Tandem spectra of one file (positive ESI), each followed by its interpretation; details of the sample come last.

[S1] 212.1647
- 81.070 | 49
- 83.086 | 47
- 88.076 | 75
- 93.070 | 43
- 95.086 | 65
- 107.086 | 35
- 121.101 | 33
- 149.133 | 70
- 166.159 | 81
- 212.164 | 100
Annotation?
Fragment formulas: 166.159 C11H20N+, 88.076 C4H10NO+. Ion formula C12H22NO2+; adduct and structure open. (p = 1.00). Observed at 3.9 min.
Candidates, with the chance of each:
- azacyclotridecane-2,13-dione, O=C1CCCCCCCCCCC(=O)N1 as [M+H]+ (0.16)
- 12-amino-12-oxododecanoic acid, NC(=O)CCCCCCCCCCC(=O)O as [M+H-H2O]+ (in silico) (0.09)
- something else (0.75)

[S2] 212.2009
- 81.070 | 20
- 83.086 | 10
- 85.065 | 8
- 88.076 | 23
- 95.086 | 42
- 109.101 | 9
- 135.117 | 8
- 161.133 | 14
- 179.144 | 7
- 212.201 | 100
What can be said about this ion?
Ion formula C13H26NO+; adduct and structure open. (p = 0.91). Observed at 4.1 min.

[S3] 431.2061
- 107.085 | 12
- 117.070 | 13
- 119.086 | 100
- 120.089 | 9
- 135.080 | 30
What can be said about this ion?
Ion formula C24H31O7+; adduct and structure open. (p = 0.98). Observed at 4.4 min.

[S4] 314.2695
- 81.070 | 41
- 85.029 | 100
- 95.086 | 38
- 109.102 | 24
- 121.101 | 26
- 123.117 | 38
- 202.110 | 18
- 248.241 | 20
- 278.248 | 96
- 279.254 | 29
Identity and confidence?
Ion formula C18H36NO3+; adduct and structure open. (p = 0.99). Observed at 4.7 min.

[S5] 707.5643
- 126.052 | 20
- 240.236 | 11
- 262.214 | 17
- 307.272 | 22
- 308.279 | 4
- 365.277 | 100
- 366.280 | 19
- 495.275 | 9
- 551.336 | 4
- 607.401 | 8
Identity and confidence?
Ion formula C38H76N4NaO6+; adduct and structure open. (p = 0.98). Observed at 4.7 min.

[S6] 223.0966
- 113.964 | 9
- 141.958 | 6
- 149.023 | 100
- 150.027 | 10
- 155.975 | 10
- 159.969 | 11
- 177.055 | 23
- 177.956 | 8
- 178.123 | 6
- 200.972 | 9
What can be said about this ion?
Fragments: 177.055 C10H9O3+, 149.023 C8H5O3+. Best structure, with high confidence: Diethyl phthalate, CCOC(=O)c1ccccc1C(=O)OCC (C12H14O4, [M+H]+). Class: Benzene and substituted derivatives. (p = 0.93). Observed at 4.8 min.
Candidates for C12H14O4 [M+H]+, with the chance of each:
- Diethyl phthalate, CCOC(=O)c1ccccc1C(=O)OCC (0.93)
- something else (0.07)

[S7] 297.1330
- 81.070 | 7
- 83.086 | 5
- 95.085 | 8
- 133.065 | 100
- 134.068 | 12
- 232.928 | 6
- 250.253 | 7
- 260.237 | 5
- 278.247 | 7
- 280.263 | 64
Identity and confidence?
Ion formula C15H21O6+; adduct and structure open. (p = 0.97). Observed at 5.0 min.

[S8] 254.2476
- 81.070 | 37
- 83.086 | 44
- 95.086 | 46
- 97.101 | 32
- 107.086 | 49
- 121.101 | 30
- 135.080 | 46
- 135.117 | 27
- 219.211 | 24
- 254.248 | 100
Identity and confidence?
Ion formula C16H32NO+; adduct and structure open. (p = 0.98). Observed at 5.1 min.

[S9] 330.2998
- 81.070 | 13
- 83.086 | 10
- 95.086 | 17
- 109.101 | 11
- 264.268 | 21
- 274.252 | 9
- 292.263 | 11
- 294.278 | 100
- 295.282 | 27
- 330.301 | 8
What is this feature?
Likely formula C19H39NO3 ([M+H]+, ion C19H40NO3+). (p = 0.92). Observed at 5.3 min.
Candidates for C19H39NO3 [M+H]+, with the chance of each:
- Penaresidin A, CCC(C)C(O)CCCCCCCCCCC1NC(CO)C1O (0.05)
- CCC(C)CC(O)CCCCCCCCCC1NC(CO)C1O (0.03)
- something else (0.92)

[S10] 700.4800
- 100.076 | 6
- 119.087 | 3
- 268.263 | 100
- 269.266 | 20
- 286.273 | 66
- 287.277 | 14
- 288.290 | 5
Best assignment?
Unassigned. Observed at 5.4 min.

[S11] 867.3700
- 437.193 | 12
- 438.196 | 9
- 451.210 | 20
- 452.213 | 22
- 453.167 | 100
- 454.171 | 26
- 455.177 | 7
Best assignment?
Not annotated. Observed at 5.5 min.

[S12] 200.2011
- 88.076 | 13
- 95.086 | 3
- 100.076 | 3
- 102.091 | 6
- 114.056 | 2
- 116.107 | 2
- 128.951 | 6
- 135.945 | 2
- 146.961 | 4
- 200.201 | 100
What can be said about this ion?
Likely formula C12H25NO ([M+H]+, ion C12H26NO+). (p = 0.96). Observed at 5.6 min.
Candidates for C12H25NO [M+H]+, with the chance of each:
- N,N-Dimethyldecanamide, CCCCCCCCCC(=O)N(C)C (0.30)
- Dodecanamide, CCCCCCCCCCCC(N)=O (0.10)
- something else (0.60)

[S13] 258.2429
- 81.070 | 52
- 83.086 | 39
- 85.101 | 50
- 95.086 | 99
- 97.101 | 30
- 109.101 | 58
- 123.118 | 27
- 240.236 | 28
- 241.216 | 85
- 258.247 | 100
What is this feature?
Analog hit: Heptadecanoyl Ethanolamide | CCCCCCCCCCCCCCCCC(=O)NCCO | [M+H]+ | delta -56.0626 | -C4H8. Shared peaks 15, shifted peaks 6. Likely C15H31NO2, observed as [M+H]+. Reads as C4H8 fewer (shorter chain). The scaffold is a hypothesis. Observed at 5.7 min.

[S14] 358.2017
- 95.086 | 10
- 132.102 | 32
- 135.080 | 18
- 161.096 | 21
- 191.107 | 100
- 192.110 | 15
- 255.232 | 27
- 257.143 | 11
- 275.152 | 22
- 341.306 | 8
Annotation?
Ion formula C21H28NO4+; adduct and structure open. Class: Benzene and substituted derivatives. (p = 1.00). Observed at 5.7 min.

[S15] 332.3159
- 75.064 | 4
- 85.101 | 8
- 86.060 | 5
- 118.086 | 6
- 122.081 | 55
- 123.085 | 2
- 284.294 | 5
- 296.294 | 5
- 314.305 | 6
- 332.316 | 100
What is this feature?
Assigned ions: 122.081 C4H12NO3+, 118.086 C5H12NO2+, 85.101 C6H13+. Likely formula C19H41NO3 ([M+H]+, ion C19H42NO3+). (p = 0.76). Observed at 5.8 min.
Candidates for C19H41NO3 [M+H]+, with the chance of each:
- CCCCCCCCCCCCCCC[N+]([O-])(CCO)CCO (in silico) (0.19)
- something else (0.81)

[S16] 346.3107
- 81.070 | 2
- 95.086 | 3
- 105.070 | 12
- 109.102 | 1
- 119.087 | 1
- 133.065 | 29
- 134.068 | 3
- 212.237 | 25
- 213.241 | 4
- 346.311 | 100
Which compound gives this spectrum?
Likely formula C23H40NO ([M]+, ion C23H40NO+). (p = 0.76). Observed at 5.8 min.
Candidates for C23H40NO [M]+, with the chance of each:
- CCCCCCCCCCCC[N+](C)(C)Cc1ccc(C(C)=O)cc1 (in silico) (0.18)
- something else (0.82)

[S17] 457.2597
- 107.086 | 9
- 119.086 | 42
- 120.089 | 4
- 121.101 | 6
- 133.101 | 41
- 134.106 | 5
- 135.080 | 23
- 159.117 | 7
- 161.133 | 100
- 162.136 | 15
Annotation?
Best ion formula, uncertain: C27H37O6+. Another ion of the same compound would help confirm this. (p = 0.73). Observed at 5.9 min.

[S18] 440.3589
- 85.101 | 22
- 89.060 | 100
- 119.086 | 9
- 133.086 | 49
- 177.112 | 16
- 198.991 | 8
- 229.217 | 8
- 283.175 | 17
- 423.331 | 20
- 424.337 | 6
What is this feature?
Likely formula C22H46O7 ([M+NH4]+, ion C22H50NO7+). (p = 0.99). Observed at 5.9 min.
Candidates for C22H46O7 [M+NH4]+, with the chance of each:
- CCCCCCCCCCOCCOCCOCCOCCOCCOCCO (0.45)
- CC(C)CCCCCCCOCCOCCOCCOCCOCCOCCO (0.06)
- something else (0.49)

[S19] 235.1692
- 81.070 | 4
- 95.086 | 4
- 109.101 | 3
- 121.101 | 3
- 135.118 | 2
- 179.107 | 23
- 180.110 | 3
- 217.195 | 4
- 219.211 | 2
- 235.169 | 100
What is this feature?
Fragments: 179.107 C11H15O2+, 109.101 C8H13+, 95.086 C7H11+, 81.070 C6H9+. Likely formula C15H22O2 ([M+H]+, ion C15H23O2+). (p = 0.92). Observed at 5.9 min.
Candidates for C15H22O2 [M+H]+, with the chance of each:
- 3,5-Ditert-butyl-4-hydroxybenzaldehyde, CC(C)(C)c1cc(C=O)cc(C(C)(C)C)c1O (0.39)
- 3,5-Di-tert-butylsalicylaldehyde, CC(C)(C)c1cc(C=O)c(O)c(C(C)(C)C)c1 (0.07)
- something else (0.54)

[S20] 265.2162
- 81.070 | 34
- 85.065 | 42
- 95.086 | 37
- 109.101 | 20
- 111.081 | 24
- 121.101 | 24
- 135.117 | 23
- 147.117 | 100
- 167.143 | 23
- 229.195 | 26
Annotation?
Ion formula C17H29O2+; adduct and structure open. (p = 0.99). Observed at 5.9 min.

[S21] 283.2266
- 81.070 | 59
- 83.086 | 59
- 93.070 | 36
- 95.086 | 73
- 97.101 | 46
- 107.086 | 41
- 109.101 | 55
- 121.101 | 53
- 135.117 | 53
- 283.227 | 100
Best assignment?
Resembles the [M+H]+ spectrum of FA 16:1 (m/z 255.2319); the precursor differs by +CO. (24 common, 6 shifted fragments) So [M+H]+ of C17H30O3. The link is tentative. Observed at 6.1 min.

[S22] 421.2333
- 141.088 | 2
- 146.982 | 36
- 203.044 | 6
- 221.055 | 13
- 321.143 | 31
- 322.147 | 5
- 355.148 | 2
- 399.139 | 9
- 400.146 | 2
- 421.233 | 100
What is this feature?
Likely formula C18H39O7P ([M+Na]+, ion C18H39NaO7P+). Class: Organic phosphoric acids and derivatives. (p = 0.98). Observed at 6.1 min.
Candidates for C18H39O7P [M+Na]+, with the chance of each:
- Tri(butoxyethyl)phosphate, CCCCOCCOP(=O)(OCCOCCCC)OCCOCCCC (0.17)
- something else (0.83)

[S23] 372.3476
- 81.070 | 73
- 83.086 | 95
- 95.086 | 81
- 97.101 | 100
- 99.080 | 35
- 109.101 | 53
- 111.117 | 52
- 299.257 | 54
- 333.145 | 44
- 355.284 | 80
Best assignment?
Ion formula C22H46NO3+; adduct and structure open. (p = 1.00). Observed at 6.2 min.

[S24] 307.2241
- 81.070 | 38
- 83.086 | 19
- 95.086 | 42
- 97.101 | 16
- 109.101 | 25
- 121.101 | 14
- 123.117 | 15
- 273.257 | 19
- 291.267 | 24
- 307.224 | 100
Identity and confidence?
Ion formula C17H32NaO3+; adduct and structure open. Another ion of the same compound would help confirm this. (p = 0.98). Observed at 6.2 min.

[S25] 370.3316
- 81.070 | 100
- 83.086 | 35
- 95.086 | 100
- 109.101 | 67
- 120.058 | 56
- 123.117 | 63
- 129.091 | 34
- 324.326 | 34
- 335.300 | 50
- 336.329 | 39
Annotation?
Main product ions: 324.326 C21H42NO+, 129.091 C7H13O2+, 109.101 C8H13+, 95.086 C7H11+, 83.086 C6H11+, 81.070 C6H9+. Likely formula C22H43NO3 ([M+H]+, ion C22H44NO3+). (p = 0.82). Observed at 6.3 min.

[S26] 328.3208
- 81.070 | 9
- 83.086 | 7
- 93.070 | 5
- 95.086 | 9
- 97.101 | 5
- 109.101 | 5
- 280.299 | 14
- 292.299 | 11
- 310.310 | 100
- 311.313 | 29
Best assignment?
Assigned ions: 310.310 C20H40NO+, 292.299 C20H38N+, 280.299 C19H38N+, 95.086 C7H11+. Likely formula C20H41NO2 ([M+H]+, ion C20H42NO2+). Class: Organooxygen compounds. (p = 0.97). Observed at 6.4 min.

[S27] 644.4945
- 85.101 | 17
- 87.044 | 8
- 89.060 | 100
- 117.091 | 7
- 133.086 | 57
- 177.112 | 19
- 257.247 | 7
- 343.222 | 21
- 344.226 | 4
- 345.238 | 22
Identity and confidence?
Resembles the [M+NH4]+ spectrum of Polidocanol (CCCCCCCCCCCCOCCOCCOCCOCCOCCOCCOCCOCCOCCO, m/z 600.4681); the precursor differs by +C2H4O. (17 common, 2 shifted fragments) Formula C32H66O11, [M+NH4]+. The formula is firmer than the structure. Observed at 6.5 min.

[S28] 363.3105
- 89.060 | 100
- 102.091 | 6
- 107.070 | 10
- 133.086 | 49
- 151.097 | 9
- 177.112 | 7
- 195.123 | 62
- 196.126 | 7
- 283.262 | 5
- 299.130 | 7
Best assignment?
Likely formula C20H42O5 ([M+H]+, ion C20H43O5+). Class: Organooxygen compounds. (p = 0.96). Observed at 6.6 min.
Candidates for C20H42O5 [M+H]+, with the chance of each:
- 3,6,9,12-Tetraoxatetracosan-1-ol, CCCCCCCCCCCCOCCOCCOCCOCCO (0.30)
- 2-[2-[2-(2-dodecan-2-yloxyethoxy)ethoxy]ethoxy]ethanol, CCCCCCCCCCC(C)OCCOCCOCCOCCO (0.08)
- something else (0.62)

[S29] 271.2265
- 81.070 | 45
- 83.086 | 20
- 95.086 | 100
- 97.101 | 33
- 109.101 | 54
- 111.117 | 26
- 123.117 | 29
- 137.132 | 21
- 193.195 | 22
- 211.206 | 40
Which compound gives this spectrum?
Level 3: related to the [M+H-H2O]+ ion of 2,4-dihydroxyheptadecyl acetate, CCCCCCCCCCCCCC(O)CC(O)COC(C)=O, with -C3H6 (-42.0470 Da). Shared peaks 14, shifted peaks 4. Ion formula C16H31O3+. The link is tentative. Observed at 6.7 min.

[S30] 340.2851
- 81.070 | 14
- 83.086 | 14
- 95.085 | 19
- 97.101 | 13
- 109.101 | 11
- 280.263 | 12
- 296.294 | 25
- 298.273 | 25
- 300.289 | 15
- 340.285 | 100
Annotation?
Ion formula C20H38NO3+; adduct and structure open. (p = 0.99). Observed at 6.8 min.

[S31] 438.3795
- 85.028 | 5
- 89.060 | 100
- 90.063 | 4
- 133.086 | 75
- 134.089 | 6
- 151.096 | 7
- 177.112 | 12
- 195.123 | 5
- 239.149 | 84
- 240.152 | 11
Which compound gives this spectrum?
Likely formula C23H48O6 ([M+NH4]+, ion C23H52NO6+). Class: Organooxygen compounds. (p = 0.90). Observed at 6.9 min.
Candidates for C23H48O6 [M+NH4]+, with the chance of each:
- 2-[2-[2-[2-(2-tridecoxyethoxy)ethoxy]ethoxy]ethoxy]ethanol, CCCCCCCCCCCCCOCCOCCOCCOCCOCCO (0.13)
- CCCCCCCCCCCC(C)OCCOCCOCCOCCOCCO (in silico) (0.08)
- CCCCCCCC(CCCCC)OCCOCCOCCOCCOCCO (0.03)
- something else (0.76)

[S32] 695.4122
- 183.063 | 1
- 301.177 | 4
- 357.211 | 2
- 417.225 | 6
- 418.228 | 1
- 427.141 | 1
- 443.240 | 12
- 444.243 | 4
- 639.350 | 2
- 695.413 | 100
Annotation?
Likely formula C39H60O9 ([M+Na]+, ion C39H60NaO9+). (p = 0.93). Observed at 6.9 min.

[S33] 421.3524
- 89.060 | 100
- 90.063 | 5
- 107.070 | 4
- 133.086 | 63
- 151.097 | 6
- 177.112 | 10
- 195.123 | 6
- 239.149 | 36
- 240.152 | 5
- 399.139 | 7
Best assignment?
Main product ions: 239.149 C10H23O6+, 151.097 C6H15O4+. Likely formula C23H48O6 ([M+H]+, ion C23H49O6+). Class: Organooxygen compounds. (p = 0.93). Observed at 6.9 min.
Candidates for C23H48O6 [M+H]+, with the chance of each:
- 2-[2-[2-[2-(2-tridecoxyethoxy)ethoxy]ethoxy]ethoxy]ethanol, CCCCCCCCCCCCCOCCOCCOCCOCCOCCO (0.46)
- CC(C)CC(C)CC(C)CC(C)COCCOCCOCCOCCOCCO (0.04)
- CC(C)CC(C)CCCC(C)CCOCCOCCOCCOCCOCCO (0.03)
- something else (0.47)

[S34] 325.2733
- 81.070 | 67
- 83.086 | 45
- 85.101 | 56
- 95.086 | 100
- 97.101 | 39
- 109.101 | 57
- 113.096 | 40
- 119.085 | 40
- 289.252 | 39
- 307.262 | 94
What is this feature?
Peaks explained: 307.262 C20H35O2+, 95.086 C7H11+. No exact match. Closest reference: FA 20:2 ([M+H]+ 309.2788), shifted by +15.9949 (+O). (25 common, 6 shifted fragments) That gives C20H36O3 ([M+H]+). The link is tentative. Observed at 6.9 min.

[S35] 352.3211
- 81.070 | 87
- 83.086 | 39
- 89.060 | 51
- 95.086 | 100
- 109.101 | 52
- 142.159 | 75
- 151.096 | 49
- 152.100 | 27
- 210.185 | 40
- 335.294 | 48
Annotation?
Ion formula C22H42NO2+; adduct and structure open. (p = 0.93). Observed at 6.9 min.

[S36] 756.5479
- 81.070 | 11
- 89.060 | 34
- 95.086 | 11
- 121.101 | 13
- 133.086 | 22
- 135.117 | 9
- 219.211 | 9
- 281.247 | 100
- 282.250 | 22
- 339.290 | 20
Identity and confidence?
Likely formula C38H74O13 ([M+NH4]+, ion C38H78NO13+). (p = 0.91). Observed at 7.1 min.
Candidates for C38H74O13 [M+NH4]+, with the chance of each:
- CCCCCCC=CCCCCCCCC(=O)OCCOCCOCCOCCOCCOCCOCCOCCOCCOCCOCCO (in silico) (0.10)
- CCCCCCC(O)CC=CCCCCCCCC(=O)OCCOCCOCCOCCOCCOCCOCCOCCOCCOCCO (in silico) (0.03)
- something else (0.87)

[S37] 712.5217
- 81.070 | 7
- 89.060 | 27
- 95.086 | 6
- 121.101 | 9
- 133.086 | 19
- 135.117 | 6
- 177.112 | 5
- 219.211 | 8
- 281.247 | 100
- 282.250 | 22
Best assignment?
Likely formula C36H70O12 ([M+NH4]+, ion C36H74NO12+). (p = 0.93). Observed at 7.1 min.
Candidates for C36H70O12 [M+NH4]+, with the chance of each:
- CCCCCCC(O)CC=CCCCCCCCC(=O)OCCOCCOCCOCCOCCOCCOCCOCCOCCO (in silico) (0.07)
- CCCCCCC=CCCCCCCCC(=O)OCCOCCOCCOCCOCCOCCOCCOCCOCCOCCO (in silico) (0.03)
- something else (0.90)

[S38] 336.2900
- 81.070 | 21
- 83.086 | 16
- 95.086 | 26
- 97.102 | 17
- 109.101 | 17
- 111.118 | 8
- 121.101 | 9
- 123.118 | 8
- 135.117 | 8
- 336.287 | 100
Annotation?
Precursor ion composition C21H38NO2+; no structure assigned. Observed at 7.2 min.

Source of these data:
Organisms in the study include: Homo sapiens, Propionibacterium acnes
MS platform: Q Exactive
Preparation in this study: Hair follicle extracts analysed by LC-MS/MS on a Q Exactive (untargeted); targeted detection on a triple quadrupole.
Project: hair follicles propimycin detection
Accession: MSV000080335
